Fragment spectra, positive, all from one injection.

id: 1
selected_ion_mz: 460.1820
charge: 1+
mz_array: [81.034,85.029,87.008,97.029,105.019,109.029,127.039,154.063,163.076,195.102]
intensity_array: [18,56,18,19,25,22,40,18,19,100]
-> Ion C20H30NO11+, likely [M+NH4]+ of C20H26O11; structure open. Observed at 752 s.
Assigned peaks: 195.102 C11H15O3+ | 163.076 C10H11O2+ | 154.063 C8H10O3+• | 127.039 C6H7O3+ | 109.029 C6H5O2+ | 105.019 C3H5O4+ | 97.029 C5H5O2+ | 87.008 C3H3O3+ | 85.029 C4H5O2+ | 81.034 C5H5O+
Structure candidates for C20H26O11 [M+NH4]+, most likely first: C=CCc1cc(OC)c(OC2OC(COC(=O)CC(=O)O)C(O)C(O)C2O)c(OC)c1 (in silico), p=11% | none of these, p=89%

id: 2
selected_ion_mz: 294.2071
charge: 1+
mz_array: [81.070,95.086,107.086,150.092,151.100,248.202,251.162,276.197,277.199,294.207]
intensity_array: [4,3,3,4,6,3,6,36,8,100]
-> Composition C17H28NO3+; not identified further. Observed at 745 s.
Assigned peaks: 294.207 C17H28NO3+ precursor | 276.197 C17H26NO2+ | 248.202 C16H26NO+ | 151.100 C9H13NO+• | 150.092 C9H12NO+ | 107.086 C8H11+ | 95.086 C7H11+ | 81.070 C6H9+

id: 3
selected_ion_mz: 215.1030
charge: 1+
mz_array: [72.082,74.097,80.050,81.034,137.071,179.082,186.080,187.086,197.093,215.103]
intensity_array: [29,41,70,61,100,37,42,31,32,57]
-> Ion C9H15N2O4+, likely [M+H]+ of C9H14N2O4; structure open. Class: Diazines. Observed at 747 s.
Assigned peaks: 215.103 C9H15N2O4+ precursor | 197.093 C9H13N2O3+ | 179.082 C9H11N2O2+ | 137.071 C7H9N2O+ | 81.034 C5H5O+ | 80.050 C5H6N+ | 74.097 C4H12N+ | 72.082 C4H10N+
Structure candidates for C9H14N2O4 [M+H]+, most likely first: 1-(5-methylpyrazin-2-yl)butane-1,2,3,4-tetrol, Cc1cnc(C(O)C(O)C(O)CO)cn1, p=5% | 1-(6-methylpyrazin-2-yl)butane-1,2,3,4-tetrol, Cc1cncc(C(O)C(O)C(O)CO)n1, p=5% | none of these, p=90%

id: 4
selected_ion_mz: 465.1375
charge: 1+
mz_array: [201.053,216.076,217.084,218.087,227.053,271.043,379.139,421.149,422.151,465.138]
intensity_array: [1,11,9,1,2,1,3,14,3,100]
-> Ion C20H26NaO11+, likely [M+Na]+ of C20H26O11; structure open. Observed at 752 s.
Assigned peaks: 465.138 C20H26NaO11+ precursor | 421.149 C19H26NaO9+ | 379.139 C17H24NaO8+ | 271.043 C9H12NaO8+ | 227.053 C8H12NaO6+ | 217.084 C11H14NaO3+ | 216.076 C11H13NaO3+• | 201.053 C10H10NaO3+
Structure candidates for C20H26O11 [M+Na]+, most likely first: CC=Cc1cc(OC)c(OC2OC(COC(=O)CC(=O)O)C(O)C(O)C2O)c(OC)c1 (in silico), p=18% | none of these, p=82%

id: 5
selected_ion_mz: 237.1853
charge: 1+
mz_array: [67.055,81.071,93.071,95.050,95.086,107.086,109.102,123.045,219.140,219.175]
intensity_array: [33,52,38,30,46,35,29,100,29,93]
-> The ion is best explained as C15H25O2+. Observed at 748 s.
Assigned peaks: 219.175 C15H23O+ | 123.045 C7H7O2+ | 109.102 C8H13+ | 107.086 C8H11+ | 95.086 C7H11+ | 95.050 C6H7O+ | 93.071 C7H9+ | 81.071 C6H9+ | 67.055 C5H7+

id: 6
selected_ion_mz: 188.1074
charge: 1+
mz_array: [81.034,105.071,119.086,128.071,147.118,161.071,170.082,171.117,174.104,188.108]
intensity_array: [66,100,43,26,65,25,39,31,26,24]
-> Composition C12H14NO+; not identified further. Observed at 747 s.
Assigned peaks: 188.108 C12H14NO+ precursor | 119.086 C9H11+ | 105.071 C8H9+ | 81.034 C5H5O+

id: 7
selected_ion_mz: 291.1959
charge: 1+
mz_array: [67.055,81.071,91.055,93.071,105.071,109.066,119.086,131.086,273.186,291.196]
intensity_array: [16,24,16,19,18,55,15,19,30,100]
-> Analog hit: FA 18:3;O2 | [M+H-H2O]+ | delta -2.0157 | -H2. Ion formula C18H27O3+. The scaffold is a hypothesis. Observed at 745 s.
Assigned peaks: 291.196 C18H27O3+ precursor | 273.186 C18H25O2+ | 131.086 C10H11+ | 119.086 C9H11+ | 109.066 C7H9O+ | 105.071 C8H9+ | 93.071 C7H9+ | 91.055 C7H7+ | 81.071 C6H9+ | 67.055 C5H7+

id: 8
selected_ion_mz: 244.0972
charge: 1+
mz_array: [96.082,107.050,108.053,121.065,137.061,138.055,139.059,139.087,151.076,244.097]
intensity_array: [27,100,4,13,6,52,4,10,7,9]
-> Ion C14H14NO3+, likely [M+H]+ of C14H13NO3; structure open. Observed at 749 s.
Assigned peaks: 244.097 C14H14NO3+ precursor | 151.076 C9H11O2+ | 138.055 C7H8NO2+ | 137.061 C8H9O2+ | 121.065 C8H9O+ | 107.050 C7H7O+ | 96.082 C6H10N+
Structure candidates for C14H13NO3 [M+H]+, most likely first: (4-hydroxyphenyl)methyl 4-aminobenzoate, Nc1ccc(C(=O)OCc2ccc(O)cc2)cc1, p=5% | 4-[(2-hydroxyphenyl)methylamino]benzoic acid, O=C(O)c1ccc(NCc2ccccc2O)cc1, p=4% | 4-[(4-hydroxyphenyl)methylamino]benzoic acid, O=C(O)c1ccc(NCc2ccc(O)cc2)cc1, p=4% | none of these, p=87%

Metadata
Sample origin: Cyrtopodium glutiniferum
Instrument: Q Exactive Plus
Preparation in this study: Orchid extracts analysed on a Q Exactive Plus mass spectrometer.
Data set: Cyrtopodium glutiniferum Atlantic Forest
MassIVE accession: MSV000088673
